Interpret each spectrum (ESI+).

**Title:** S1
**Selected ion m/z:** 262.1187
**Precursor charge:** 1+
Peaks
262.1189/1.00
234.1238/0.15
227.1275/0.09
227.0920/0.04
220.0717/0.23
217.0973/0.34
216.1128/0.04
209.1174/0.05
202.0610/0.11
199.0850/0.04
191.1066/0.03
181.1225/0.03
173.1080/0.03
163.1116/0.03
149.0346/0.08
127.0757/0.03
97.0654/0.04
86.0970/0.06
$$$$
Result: C13H15N3O3, [M+H]+: Imazapyr or an isomer (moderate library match). CC(C)C1(C)N=C(c2ncccc2C(=O)O)NC1=O. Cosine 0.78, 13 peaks. Eluted at 4.2 min.
Peak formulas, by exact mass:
262.1189 = C13H16N3O3+ (precursor)
234.1238 = C12H16N3O2+ loss of CO
220.0717 = C10H10N3O3+ loss of C3H6
217.0973 = C12H13N2O2+ loss of CH3NO
216.1128 = C12H14N3O+ loss of CH2O2
202.0610 = C10H8N3O2+ loss of C3H8O
173.1080 = C11H13N2+ loss of C2H3NO3
149.0346 = C7H5N2O2+ loss of C6H11NO
97.0654 = C6H9O+ loss of C7H7N3O2
86.0970 = C5H12N+ loss of C8H4N2O3

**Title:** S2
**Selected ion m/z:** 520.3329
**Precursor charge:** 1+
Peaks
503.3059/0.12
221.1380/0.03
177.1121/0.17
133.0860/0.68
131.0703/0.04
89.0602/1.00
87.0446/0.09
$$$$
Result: [M+NH4]+ of undecaethylene glycol (C22H46O12); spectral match. OCCOCCOCCOCCOCCOCCOCCOCCOCCOCCOCCO. (Organic oxygen compounds > Organooxygen compounds). Eluted at 4.2 min.
Peak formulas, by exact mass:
503.3059 = C22H47O12+ loss of NH3
221.1380 = C10H21O5+
177.1121 = C8H17O4+
131.0703 = C6H11O3+
89.0602 = C4H9O2+
87.0446 = C4H7O2+

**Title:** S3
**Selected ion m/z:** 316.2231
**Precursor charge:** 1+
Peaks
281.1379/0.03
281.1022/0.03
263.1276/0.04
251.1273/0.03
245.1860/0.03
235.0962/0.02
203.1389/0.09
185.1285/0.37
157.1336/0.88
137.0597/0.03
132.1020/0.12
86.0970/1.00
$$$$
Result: Ion C15H30N3O4+, likely [M+H]+ of C15H29N3O4; structure open. Estimated probability 0.99. Eluted at 4.2 min.
Peak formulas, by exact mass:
203.1389 = C9H19N2O3+ loss of C6H11NO
185.1285 = C9H17N2O2+ loss of C6H13NO2
157.1336 = C8H17N2O+ loss of C7H13NO3
132.1020 = C6H14NO2+ loss of C9H16N2O2
86.0970 = C5H12N+
Ranked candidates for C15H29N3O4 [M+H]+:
0.13 Leu-Ala-Leu, CC(C)CC(N)C(=O)NC(C)C(=O)NC(CC(C)C)C(=O)O
0.87 none of these

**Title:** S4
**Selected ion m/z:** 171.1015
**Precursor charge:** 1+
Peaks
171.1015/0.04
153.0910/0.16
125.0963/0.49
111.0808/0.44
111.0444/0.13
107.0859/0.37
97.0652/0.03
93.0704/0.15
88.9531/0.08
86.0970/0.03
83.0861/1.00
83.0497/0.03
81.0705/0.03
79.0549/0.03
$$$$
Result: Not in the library, but it fragments like 3-phenyllactic acid (O=C(O)C(O)Cc1ccccc1) offset by +4.0313 = +H4. (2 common, 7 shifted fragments) Ion C9H15O3+, neutral C9H14O3. Suggests four more hydrogens. Treat the relationship as a lead only. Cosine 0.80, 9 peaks. Eluted at 4.2 min.
Peak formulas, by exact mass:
171.1015 = C9H15O3+ (precursor)
153.0910 = C9H13O2+ loss of H2O
125.0963 = C8H13O+ loss of CH2O2
111.0808 = C7H11O+ loss of C2H4O2
107.0859 = C8H11+ loss of CH2O2 + H2O
93.0704 = C7H9+ loss of C2H6O3
83.0861 = C6H11+ loss of C3H4O3
81.0705 = C6H9+ loss of C3H6O3
79.0549 = C6H7+ loss of C3H8O3

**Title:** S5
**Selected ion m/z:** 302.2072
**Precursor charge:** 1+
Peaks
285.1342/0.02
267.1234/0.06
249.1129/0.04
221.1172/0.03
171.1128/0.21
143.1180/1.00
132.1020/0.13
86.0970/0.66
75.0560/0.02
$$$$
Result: Ion C14H28N3O4+, likely [M+H]+ of C14H27N3O4; structure open. Estimated probability 0.97. Eluted at 4.2 min.
Peak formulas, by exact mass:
171.1128 = C8H15N2O2+ loss of C6H13NO2
143.1180 = C7H15N2O+ loss of C7H13NO3
132.1020 = C6H14NO2+ loss of C8H14N2O2
86.0970 = C5H12N+
Ranked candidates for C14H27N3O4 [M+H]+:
0.17 Gly-Ile-Ile, CCC(C)C(NC(=O)C(NC(=O)CN)C(C)CC)C(=O)O
0.05 Gly-Leu-Ile, CCC(C)C(NC(=O)C(CC(C)C)NC(=O)CN)C(=O)O
0.04 Gly-Ile-Leu, CCC(C)C(NC(=O)CN)C(=O)NC(CC(C)C)C(=O)O
0.74 none of these

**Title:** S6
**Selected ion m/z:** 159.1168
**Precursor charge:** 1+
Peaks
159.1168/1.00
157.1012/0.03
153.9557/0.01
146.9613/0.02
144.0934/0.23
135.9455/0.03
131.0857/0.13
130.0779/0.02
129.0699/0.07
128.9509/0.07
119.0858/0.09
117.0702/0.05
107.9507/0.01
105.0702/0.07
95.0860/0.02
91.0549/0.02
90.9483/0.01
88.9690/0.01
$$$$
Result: The ion is C12H15+. Estimated probability 0.92. Eluted at 4.3 min.
Peak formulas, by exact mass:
159.1168 = C12H15+ (precursor)
144.0934 = C11H12+•
131.0857 = C10H11+ loss of C2H4
129.0699 = C10H9+ loss of C2H6
119.0858 = C9H11+ loss of C3H4
117.0702 = C9H9+ loss of C3H6
105.0702 = C8H9+ loss of C4H6
95.0860 = C7H11+ loss of C5H4
91.0549 = C7H7+ loss of C5H8

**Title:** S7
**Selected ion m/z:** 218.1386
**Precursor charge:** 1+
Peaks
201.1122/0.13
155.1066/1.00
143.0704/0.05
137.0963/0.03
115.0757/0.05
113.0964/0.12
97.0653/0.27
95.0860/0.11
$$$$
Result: The ion is C10H20NO4+. Estimated probability 1.00. Eluted at 4.3 min.
Peak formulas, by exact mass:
201.1122 = C10H17O4+ loss of NH3
155.1066 = C9H15O2+ loss of CH5NO2
143.0704 = C7H11O3+ loss of C3H9NO
115.0757 = C6H11O2+ loss of C4H9NO2
113.0964 = C7H13O+ loss of C3H7NO3
97.0653 = C6H9O+ loss of C4H11NO3
95.0860 = C7H11+ loss of C3H9NO4

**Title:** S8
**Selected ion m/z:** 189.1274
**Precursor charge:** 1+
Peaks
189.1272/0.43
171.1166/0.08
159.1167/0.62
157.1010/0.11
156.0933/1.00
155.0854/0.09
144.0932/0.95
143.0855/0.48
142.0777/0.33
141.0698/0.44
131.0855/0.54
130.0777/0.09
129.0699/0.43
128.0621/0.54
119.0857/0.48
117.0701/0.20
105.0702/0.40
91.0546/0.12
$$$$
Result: The ion is C13H17O+. Estimated probability 1.00. Eluted at 4.3 min.
Peak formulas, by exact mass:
189.1272 = C13H17O+ (precursor)
171.1166 = C13H15+ loss of H2O
159.1167 = C12H15+ loss of CH2O
157.1010 = C12H13+ loss of CH4O
156.0933 = C12H12+•
155.0854 = C12H11+ loss of CH6O
144.0932 = C11H12+•
143.0855 = C11H11+ loss of C2H6O
142.0777 = C11H10+•
141.0698 = C11H9+ loss of C2H8O
131.0855 = C10H11+ loss of C3H6O
129.0699 = C10H9+ loss of C3H8O
128.0621 = C10H8+•
119.0857 = C9H11+ loss of C4H6O
117.0701 = C9H9+ loss of C4H8O
105.0702 = C8H9+ loss of C5H8O
91.0546 = C7H7+ loss of C6H10O

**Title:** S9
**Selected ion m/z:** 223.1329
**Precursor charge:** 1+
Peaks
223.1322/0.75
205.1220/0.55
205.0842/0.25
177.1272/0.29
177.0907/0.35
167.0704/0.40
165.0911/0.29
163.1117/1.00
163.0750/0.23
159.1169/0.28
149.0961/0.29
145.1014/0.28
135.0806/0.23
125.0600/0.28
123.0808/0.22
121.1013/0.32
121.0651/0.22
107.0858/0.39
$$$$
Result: The ion is C13H19O3+. Estimated probability 1.00. Eluted at 4.3 min.
Peak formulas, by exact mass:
223.1322 = C13H19O3+ (precursor)
205.1220 = C13H17O2+ loss of H2O
177.1272 = C12H17O+ loss of CH2O2
177.0907 = C11H13O2+ loss of C2H6O
167.0704 = C9H11O3+ loss of C4H8
165.0911 = C10H13O2+ loss of C3H6O
163.1117 = C11H15O+ loss of C2H4O2
163.0750 = C10H11O2+ loss of C3H8O
159.1169 = C12H15+ loss of CH2O2 + H2O
149.0961 = C10H13O+ loss of C3H6O2
125.0600 = C7H9O2+ loss of C6H10O
121.0651 = C8H9O+ loss of C5H10O2
107.0858 = C8H11+ loss of C5H8O3

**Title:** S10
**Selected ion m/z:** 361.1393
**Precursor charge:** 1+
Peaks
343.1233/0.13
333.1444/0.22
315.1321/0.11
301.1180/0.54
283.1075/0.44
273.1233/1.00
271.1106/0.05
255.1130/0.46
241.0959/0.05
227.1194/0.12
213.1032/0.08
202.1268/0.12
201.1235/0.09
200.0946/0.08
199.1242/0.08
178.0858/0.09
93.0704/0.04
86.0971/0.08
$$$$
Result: No confident match or formula. Eluted at 4.4 min.

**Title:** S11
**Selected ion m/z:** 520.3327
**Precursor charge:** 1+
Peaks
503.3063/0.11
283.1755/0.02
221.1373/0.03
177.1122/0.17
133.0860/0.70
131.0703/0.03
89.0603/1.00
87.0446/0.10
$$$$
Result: [M+NH4]+, C22H46O12, OCCOCCOCCOCCOCCOCCOCCOCCOCCOCCOCCO, undecaethylene glycol [level 2]. Compound class: Organic oxygen compounds > Organooxygen compounds. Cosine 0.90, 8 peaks. Eluted at 4.4 min.
Peak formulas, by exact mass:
503.3063 = C22H47O12+ loss of NH3
177.1122 = C8H17O4+
131.0703 = C6H11O3+
89.0603 = C4H9O2+
87.0446 = C4H7O2+

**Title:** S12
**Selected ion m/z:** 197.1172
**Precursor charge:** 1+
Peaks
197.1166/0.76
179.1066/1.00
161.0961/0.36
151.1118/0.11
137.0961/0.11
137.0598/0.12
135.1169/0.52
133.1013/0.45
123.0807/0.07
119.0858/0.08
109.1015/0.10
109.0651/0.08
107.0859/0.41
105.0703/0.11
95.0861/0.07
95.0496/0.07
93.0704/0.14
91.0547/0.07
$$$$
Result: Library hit: Loliolide; C11H16O3; [M+H]+; O=C1C=C2C(C)(C)CC(O)CC2(C)O1. (Benzofurans). Eluted at 4.4 min.
Peak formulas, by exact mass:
197.1166 = C11H17O3+ (precursor)
179.1066 = C11H15O2+ loss of H2O
161.0961 = C11H13O+ loss of 2 H2O
151.1118 = C10H15O+ loss of CH2O2
137.0961 = C9H13O+ loss of C2H4O2
137.0598 = C8H9O2+ loss of C3H8O
135.1169 = C10H15+ loss of CH2O3
119.0858 = C9H11+ loss of C2H6O3
109.1015 = C8H13+ loss of C3H4O3
109.0651 = C7H9O+ loss of C4H8O2
107.0859 = C8H11+ loss of C3H6O3
105.0703 = C8H9+ loss of C3H8O3
95.0861 = C7H11+ loss of C4H6O3
95.0496 = C6H7O+ loss of C5H10O2
93.0704 = C7H9+ loss of C4H8O3
91.0547 = C7H7+ loss of C4H10O3

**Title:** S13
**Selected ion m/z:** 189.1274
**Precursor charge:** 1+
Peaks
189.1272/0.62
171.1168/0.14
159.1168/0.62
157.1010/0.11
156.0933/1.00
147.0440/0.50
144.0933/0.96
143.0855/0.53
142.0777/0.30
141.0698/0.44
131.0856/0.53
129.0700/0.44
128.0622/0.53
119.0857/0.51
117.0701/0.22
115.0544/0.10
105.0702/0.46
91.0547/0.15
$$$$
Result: The ion is C13H17O+. Estimated probability 1.00. Eluted at 4.4 min.
Peak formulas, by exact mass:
189.1272 = C13H17O+ (precursor)
171.1168 = C13H15+ loss of H2O
159.1168 = C12H15+ loss of CH2O
157.1010 = C12H13+ loss of CH4O
156.0933 = C12H12+•
144.0933 = C11H12+•
143.0855 = C11H11+ loss of C2H6O
142.0777 = C11H10+•
141.0698 = C11H9+ loss of C2H8O
131.0856 = C10H11+ loss of C3H6O
129.0700 = C10H9+ loss of C3H8O
128.0622 = C10H8+•
119.0857 = C9H11+ loss of C4H6O
117.0701 = C9H9+ loss of C4H8O
115.0544 = C9H7+ loss of C4H10O
105.0702 = C8H9+ loss of C5H8O
91.0547 = C7H7+ loss of C6H10O

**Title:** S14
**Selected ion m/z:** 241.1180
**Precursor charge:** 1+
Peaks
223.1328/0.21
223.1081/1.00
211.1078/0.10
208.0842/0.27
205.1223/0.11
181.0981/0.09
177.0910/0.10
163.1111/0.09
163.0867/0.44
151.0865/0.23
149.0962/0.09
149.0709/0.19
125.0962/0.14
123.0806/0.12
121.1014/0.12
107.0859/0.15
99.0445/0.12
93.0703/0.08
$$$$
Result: Ion C11H17N2O4+, likely [M+H]+ of C11H16N2O4; structure open. Estimated probability 0.98. Eluted at 4.4 min.
Peak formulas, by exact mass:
223.1081 = C11H15N2O3+ loss of H2O
211.1078 = C10H15N2O3+ loss of CH2O
208.0842 = C10H12N2O3+•
181.0981 = C9H13N2O2+ loss of C2H4O2
163.0867 = C9H11N2O+ loss of C2H6O3
151.0865 = C8H11N2O+ loss of C3H6O3
149.0962 = C10H13O+ loss of CH4N2O3
149.0709 = C8H9N2O+ loss of C3H8O3
125.0962 = C8H13O+ loss of C3H4N2O3
107.0859 = C8H11+ loss of C3H6N2O4
99.0445 = C5H7O2+ loss of C6H10N2O2
93.0703 = C7H9+ loss of C4H8N2O4

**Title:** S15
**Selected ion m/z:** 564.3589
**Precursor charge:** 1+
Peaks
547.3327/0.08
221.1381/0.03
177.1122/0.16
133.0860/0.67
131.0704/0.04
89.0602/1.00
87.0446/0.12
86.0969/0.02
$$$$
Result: [M+NH4]+ of dodecaethylene glycol (C24H50O13); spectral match. C(O)COCCOCCOCCOCCOCCOCCOCCOCCOCCOCCOCCO. Belongs to Organooxygen compounds. Eluted at 4.5 min.
Peak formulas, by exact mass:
547.3327 = C24H51O13+ loss of NH3
221.1381 = C10H21O5+
177.1122 = C8H17O4+
131.0704 = C6H11O3+
89.0602 = C4H9O2+
87.0446 = C4H7O2+

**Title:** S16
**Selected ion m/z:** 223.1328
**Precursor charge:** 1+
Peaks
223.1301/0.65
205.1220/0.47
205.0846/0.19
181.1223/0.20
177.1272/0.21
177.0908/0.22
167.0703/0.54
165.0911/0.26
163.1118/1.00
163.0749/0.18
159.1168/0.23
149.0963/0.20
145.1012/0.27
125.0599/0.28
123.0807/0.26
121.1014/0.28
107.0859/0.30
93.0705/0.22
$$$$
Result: The ion is C13H19O3+. Estimated probability 1.00. Eluted at 4.5 min.
Peak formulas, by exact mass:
205.1220 = C13H17O2+ loss of H2O
181.1223 = C11H17O2+ loss of C2H2O
177.1272 = C12H17O+ loss of CH2O2
177.0908 = C11H13O2+ loss of C2H6O
167.0703 = C9H11O3+ loss of C4H8
165.0911 = C10H13O2+ loss of C3H6O
163.1118 = C11H15O+ loss of C2H4O2
163.0749 = C10H11O2+ loss of C3H8O
159.1168 = C12H15+ loss of CH2O2 + H2O
149.0963 = C10H13O+ loss of C3H6O2
125.0599 = C7H9O2+ loss of C6H10O
107.0859 = C8H11+ loss of C5H8O3
93.0705 = C7H9+ loss of C6H10O3

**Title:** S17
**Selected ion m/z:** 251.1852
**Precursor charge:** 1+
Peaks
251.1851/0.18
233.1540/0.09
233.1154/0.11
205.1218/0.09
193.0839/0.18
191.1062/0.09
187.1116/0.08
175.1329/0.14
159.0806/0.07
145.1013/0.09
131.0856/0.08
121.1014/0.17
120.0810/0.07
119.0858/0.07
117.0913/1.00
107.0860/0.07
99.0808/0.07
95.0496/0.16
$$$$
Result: Ion C12H27O5+, likely [M+H]+ of C12H26O5; structure open. Likely class: Organooxygen compounds. Estimated probability 0.96. Eluted at 4.5 min.
Peak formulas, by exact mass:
251.1851 = C12H27O5+ (precursor)
175.1329 = C9H19O3+ loss of C3H8O2
131.0856 = C10H11+ loss of C2H16O5
119.0858 = C9H11+ loss of C3H16O5
117.0913 = C6H13O2+ loss of C6H14O3
107.0860 = C8H11+ loss of C4H16O5
99.0808 = C6H11O+ loss of C6H16O4
95.0496 = C6H7O+ loss of C6H20O4
Ranked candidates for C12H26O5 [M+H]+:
0.16 Tetrapropylene glycol, CC(O)COC(C)COC(C)COC(C)CO
0.07 3-[3-[3-(3-hydroxypropoxy)propoxy]propoxy]propan-1-ol, OCCCOCCCOCCCOCCCO
0.06 CC(O)COC(C)COCC(C)OCC(C)O
0.04 CC(O)COCC(C)OC(C)COCC(C)O
0.67 none of these

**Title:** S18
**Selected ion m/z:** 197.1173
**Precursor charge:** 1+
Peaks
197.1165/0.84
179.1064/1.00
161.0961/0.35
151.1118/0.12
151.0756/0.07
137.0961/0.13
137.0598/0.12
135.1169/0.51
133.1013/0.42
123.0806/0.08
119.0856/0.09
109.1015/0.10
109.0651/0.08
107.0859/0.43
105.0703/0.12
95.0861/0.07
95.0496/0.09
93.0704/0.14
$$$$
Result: C11H16O3, seen as [M+H]+. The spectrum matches Loliolide, CC1(C)CC(O)CC2(C)OC(=O)C=C12 (MSI level 2). Belongs to Organoheterocyclic compounds / Benzofurans. Eluted at 4.5 min.
Peak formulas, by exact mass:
197.1165 = C11H17O3+ (precursor)
179.1064 = C11H15O2+ loss of H2O
161.0961 = C11H13O+ loss of 2 H2O
151.1118 = C10H15O+ loss of CH2O2
151.0756 = C9H11O2+ loss of C2H6O
137.0961 = C9H13O+ loss of C2H4O2
137.0598 = C8H9O2+ loss of C3H8O
135.1169 = C10H15+ loss of CH2O3
119.0856 = C9H11+ loss of C2H6O3
109.1015 = C8H13+ loss of C3H4O3
109.0651 = C7H9O+ loss of C4H8O2
107.0859 = C8H11+ loss of C3H6O3
105.0703 = C8H9+ loss of C3H8O3
95.0861 = C7H11+ loss of C4H6O3
95.0496 = C6H7O+ loss of C5H10O2
93.0704 = C7H9+ loss of C4H8O3

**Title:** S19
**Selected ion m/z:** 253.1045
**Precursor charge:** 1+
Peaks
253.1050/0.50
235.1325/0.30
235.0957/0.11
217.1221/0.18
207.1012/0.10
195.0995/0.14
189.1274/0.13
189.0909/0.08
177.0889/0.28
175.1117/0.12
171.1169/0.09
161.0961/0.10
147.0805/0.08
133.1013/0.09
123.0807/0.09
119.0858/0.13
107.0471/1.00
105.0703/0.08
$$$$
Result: The ion is C11H18NaO5+. Another ion of the same compound would help confirm this. Estimated probability 0.98. Eluted at 4.5 min.
Peak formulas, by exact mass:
253.1050 = C11H18NaO5+ (precursor)
195.0995 = C9H16NaO3+ loss of C2H2O2
177.0889 = C9H14NaO2+ loss of C2H4O3
161.0961 = C11H13O+ loss of H5NaO4
147.0805 = C10H11O+ loss of CH7NaO4
119.0858 = C9H11+ loss of C2H7NaO5
107.0471 = C5H8NaO+ loss of C6H10O4
105.0703 = C8H9+ loss of C3H9NaO5

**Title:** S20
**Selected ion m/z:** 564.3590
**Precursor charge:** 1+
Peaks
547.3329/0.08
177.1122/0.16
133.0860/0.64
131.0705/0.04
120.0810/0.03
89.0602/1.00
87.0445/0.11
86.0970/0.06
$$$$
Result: The ion is C24H54NO13+. Likely class: Organooxygen compounds. Estimated probability 1.00. Eluted at 4.6 min.
Peak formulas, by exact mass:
547.3329 = C24H51O13+ loss of NH3
177.1122 = C8H17O4+
131.0705 = C6H11O3+
89.0602 = C4H9O2+
87.0445 = C4H7O2+

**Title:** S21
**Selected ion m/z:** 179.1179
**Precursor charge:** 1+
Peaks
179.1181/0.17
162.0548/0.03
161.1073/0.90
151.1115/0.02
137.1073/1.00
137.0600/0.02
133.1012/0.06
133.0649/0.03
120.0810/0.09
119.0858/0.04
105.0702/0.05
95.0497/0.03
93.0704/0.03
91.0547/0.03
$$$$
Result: The ion is C10H15N2O+. Likely class: Benzene and substituted derivatives. Estimated probability 1.00. Eluted at 4.6 min.
Peak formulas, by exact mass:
179.1181 = C10H15N2O+ (precursor)
161.1073 = C10H13N2+ loss of H2O
137.1073 = C8H13N2+ loss of C2H2O
120.0810 = C8H10N+ loss of C2H5NO
119.0858 = C9H11+ loss of CH4N2O
105.0702 = C8H9+ loss of C2H6N2O

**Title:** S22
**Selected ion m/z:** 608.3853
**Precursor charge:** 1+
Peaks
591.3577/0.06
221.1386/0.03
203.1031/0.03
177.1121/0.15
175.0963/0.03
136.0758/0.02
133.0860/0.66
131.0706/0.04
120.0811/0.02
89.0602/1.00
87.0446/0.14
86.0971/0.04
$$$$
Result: C26H54O14, [M+NH4]+: HO-PEG13-OH or an isomer (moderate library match). OCCOCCOCCOCCOCCOCCOCCOCCOCCOCCOCCOCCOCCO. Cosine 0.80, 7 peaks. Eluted at 4.6 min.
Peak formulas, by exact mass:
221.1386 = C10H21O5+
177.1121 = C8H17O4+
89.0602 = C4H9O2+
87.0446 = C4H7O2+

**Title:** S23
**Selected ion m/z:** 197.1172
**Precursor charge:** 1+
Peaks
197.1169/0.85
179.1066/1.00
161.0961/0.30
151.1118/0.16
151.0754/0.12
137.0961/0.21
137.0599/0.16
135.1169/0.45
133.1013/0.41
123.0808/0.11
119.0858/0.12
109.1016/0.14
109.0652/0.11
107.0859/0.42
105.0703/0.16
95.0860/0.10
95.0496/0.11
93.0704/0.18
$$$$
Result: [M+H]+ of Loliolide (C11H16O3); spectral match. CC1(C)CC(O)CC2(C)OC(=O)C=C12. Eluted at 4.6 min.
Peak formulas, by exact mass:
197.1169 = C11H17O3+ (precursor)
179.1066 = C11H15O2+ loss of H2O
161.0961 = C11H13O+ loss of 2 H2O
151.1118 = C10H15O+ loss of CH2O2
151.0754 = C9H11O2+ loss of C2H6O
137.0961 = C9H13O+ loss of C2H4O2
137.0599 = C8H9O2+ loss of C3H8O
135.1169 = C10H15+ loss of CH2O3
119.0858 = C9H11+ loss of C2H6O3
109.1016 = C8H13+ loss of C3H4O3
109.0652 = C7H9O+ loss of C4H8O2
107.0859 = C8H11+ loss of C3H6O3
105.0703 = C8H9+ loss of C3H8O3
95.0860 = C7H11+ loss of C4H6O3
95.0496 = C6H7O+ loss of C5H10O2
93.0704 = C7H9+ loss of C4H8O3

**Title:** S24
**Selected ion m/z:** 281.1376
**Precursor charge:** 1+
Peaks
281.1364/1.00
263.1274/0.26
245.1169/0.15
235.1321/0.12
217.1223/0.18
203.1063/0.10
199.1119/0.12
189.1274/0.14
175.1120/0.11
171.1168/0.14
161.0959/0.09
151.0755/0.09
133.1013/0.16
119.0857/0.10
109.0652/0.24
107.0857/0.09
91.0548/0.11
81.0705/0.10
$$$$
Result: Level 3: C15H20O5 | [M+H]+ | C1CC2C(C)C(=O)OC2C2C(C)C(O)C(=O)C(=O)C12C or isomer. Eluted at 4.6 min.
Peak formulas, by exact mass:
281.1364 = C15H21O5+ (precursor)
263.1274 = C15H19O4+ loss of H2O
245.1169 = C15H17O3+ loss of 2 H2O
217.1223 = C14H17O2+ loss of CH2O2 + H2O
199.1119 = C14H15O+ loss of CH6O4
189.1274 = C13H17O+ loss of C2H4O4
175.1120 = C12H15O+ loss of C3H6O4
171.1168 = C13H15+ loss of C2H6O5
161.0959 = C11H13O+ loss of C4H8O4
119.0857 = C9H11+ loss of C6H10O5
109.0652 = C7H9O+ loss of C8H12O4
107.0857 = C8H11+ loss of C7H10O5
91.0548 = C7H7+ loss of C8H14O5

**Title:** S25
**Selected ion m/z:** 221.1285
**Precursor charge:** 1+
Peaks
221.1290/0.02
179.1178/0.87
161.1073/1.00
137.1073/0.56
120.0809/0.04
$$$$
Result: Ion C12H17N2O2+, likely [M+H]+ of C12H16N2O2; structure open. Estimated probability 1.00. Eluted at 4.7 min.
Peak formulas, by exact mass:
221.1290 = C12H17N2O2+ (precursor)
179.1178 = C10H15N2O+ loss of C2H2O
161.1073 = C10H13N2+ loss of C2H4O2
137.1073 = C8H13N2+ loss of C4H4O2
Ranked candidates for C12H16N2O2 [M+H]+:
0.30 N-(2-acetamido-4,5-dimethylphenyl)acetamide, CC(=O)Nc1cc(C)c(C)cc1NC(C)=O
0.70 none of these

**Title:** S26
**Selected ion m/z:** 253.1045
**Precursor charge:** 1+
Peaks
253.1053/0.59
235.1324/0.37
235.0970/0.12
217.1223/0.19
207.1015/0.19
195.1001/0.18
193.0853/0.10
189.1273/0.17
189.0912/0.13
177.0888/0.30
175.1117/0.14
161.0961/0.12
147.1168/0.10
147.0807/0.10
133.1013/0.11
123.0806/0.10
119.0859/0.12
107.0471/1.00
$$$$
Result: The ion is C11H18NaO5+. Another ion of the same compound would help confirm this. Estimated probability 0.98. Eluted at 4.7 min.
Peak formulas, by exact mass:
253.1053 = C11H18NaO5+ (precursor)
195.1001 = C9H16NaO3+ loss of C2H2O2
193.0853 = C11H13O3+ loss of H5NaO2
177.0888 = C9H14NaO2+ loss of C2H4O3
161.0961 = C11H13O+ loss of H5NaO4
147.0807 = C10H11O+ loss of CH7NaO4
119.0859 = C9H11+ loss of C2H7NaO5
107.0471 = C5H8NaO+ loss of C6H10O4

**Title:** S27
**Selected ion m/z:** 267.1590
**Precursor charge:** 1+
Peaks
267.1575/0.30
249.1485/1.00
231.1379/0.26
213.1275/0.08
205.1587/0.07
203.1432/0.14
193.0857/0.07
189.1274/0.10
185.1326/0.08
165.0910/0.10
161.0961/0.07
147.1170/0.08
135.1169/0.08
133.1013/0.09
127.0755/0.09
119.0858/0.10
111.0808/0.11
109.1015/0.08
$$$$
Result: The ion is C15H23O4+. Likely class: Prenol lipids. Estimated probability 1.00. Eluted at 4.7 min.
Peak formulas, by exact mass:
267.1575 = C15H23O4+ (precursor)
249.1485 = C15H21O3+ loss of H2O
231.1379 = C15H19O2+ loss of 2 H2O
213.1275 = C15H17O+ loss of 3 H2O
205.1587 = C14H21O+ loss of CH2O3
203.1432 = C14H19O+ loss of CH2O2 + H2O
193.0857 = C11H13O3+ loss of C4H10O
189.1274 = C13H17O+ loss of C2H6O3
185.1326 = C14H17+ loss of CH6O4
165.0910 = C10H13O2+ loss of C5H10O2
161.0961 = C11H13O+ loss of C4H10O3
147.1170 = C11H15+ loss of C4H8O4
135.1169 = C10H15+ loss of C5H8O4
127.0755 = C7H11O2+ loss of C8H12O2
119.0858 = C9H11+ loss of C6H12O4
111.0808 = C7H11O+ loss of C8H12O3
109.1015 = C8H13+ loss of C7H10O4

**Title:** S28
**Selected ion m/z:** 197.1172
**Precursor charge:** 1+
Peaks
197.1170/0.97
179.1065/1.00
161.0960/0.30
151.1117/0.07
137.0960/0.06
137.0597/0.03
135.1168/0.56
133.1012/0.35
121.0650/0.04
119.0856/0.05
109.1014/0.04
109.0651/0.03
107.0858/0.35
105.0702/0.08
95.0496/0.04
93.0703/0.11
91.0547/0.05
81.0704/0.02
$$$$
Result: Level 2: Loliolide | C11H16O3 | [M+H]+ | CC1(C)CC(O)CC2(C)OC(=O)C=C12. Eluted at 4.7 min.
Peak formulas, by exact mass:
197.1170 = C11H17O3+ (precursor)
179.1065 = C11H15O2+ loss of H2O
161.0960 = C11H13O+ loss of 2 H2O
151.1117 = C10H15O+ loss of CH2O2
137.0960 = C9H13O+ loss of C2H4O2
137.0597 = C8H9O2+ loss of C3H8O
135.1168 = C10H15+ loss of CH2O3
121.0650 = C8H9O+ loss of C3H8O2
119.0856 = C9H11+ loss of C2H6O3
109.1014 = C8H13+ loss of C3H4O3
109.0651 = C7H9O+ loss of C4H8O2
107.0858 = C8H11+ loss of C3H6O3
105.0702 = C8H9+ loss of C3H8O3
95.0496 = C6H7O+ loss of C5H10O2
93.0703 = C7H9+ loss of C4H8O3
91.0547 = C7H7+ loss of C4H10O3
81.0704 = C6H9+ loss of C5H8O3

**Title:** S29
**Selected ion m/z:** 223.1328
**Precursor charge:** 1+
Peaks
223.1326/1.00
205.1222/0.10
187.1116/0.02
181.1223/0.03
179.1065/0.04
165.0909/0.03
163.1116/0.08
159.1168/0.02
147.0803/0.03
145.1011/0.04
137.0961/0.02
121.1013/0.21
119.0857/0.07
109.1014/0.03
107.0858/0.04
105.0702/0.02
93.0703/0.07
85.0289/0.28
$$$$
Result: The ion is C13H19O3+. Estimated probability 1.00. Eluted at 4.8 min.
Peak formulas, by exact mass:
223.1326 = C13H19O3+ (precursor)
205.1222 = C13H17O2+ loss of H2O
187.1116 = C13H15O+ loss of 2 H2O
181.1223 = C11H17O2+ loss of C2H2O
179.1065 = C11H15O2+ loss of C2H4O
165.0909 = C10H13O2+ loss of C3H6O
163.1116 = C11H15O+ loss of C2H4O2
159.1168 = C12H15+ loss of CH2O2 + H2O
147.0803 = C10H11O+ loss of C3H8O2
137.0961 = C9H13O+ loss of C4H6O2
119.0857 = C9H11+ loss of C4H8O3
109.1014 = C8H13+ loss of C5H6O3
107.0858 = C8H11+ loss of C5H8O3
105.0702 = C8H9+ loss of C5H10O3
93.0703 = C7H9+ loss of C6H10O3
85.0289 = C4H5O2+ loss of C9H14O

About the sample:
Source given for the study: environmental samples
Instrument: Q Exactive
Sample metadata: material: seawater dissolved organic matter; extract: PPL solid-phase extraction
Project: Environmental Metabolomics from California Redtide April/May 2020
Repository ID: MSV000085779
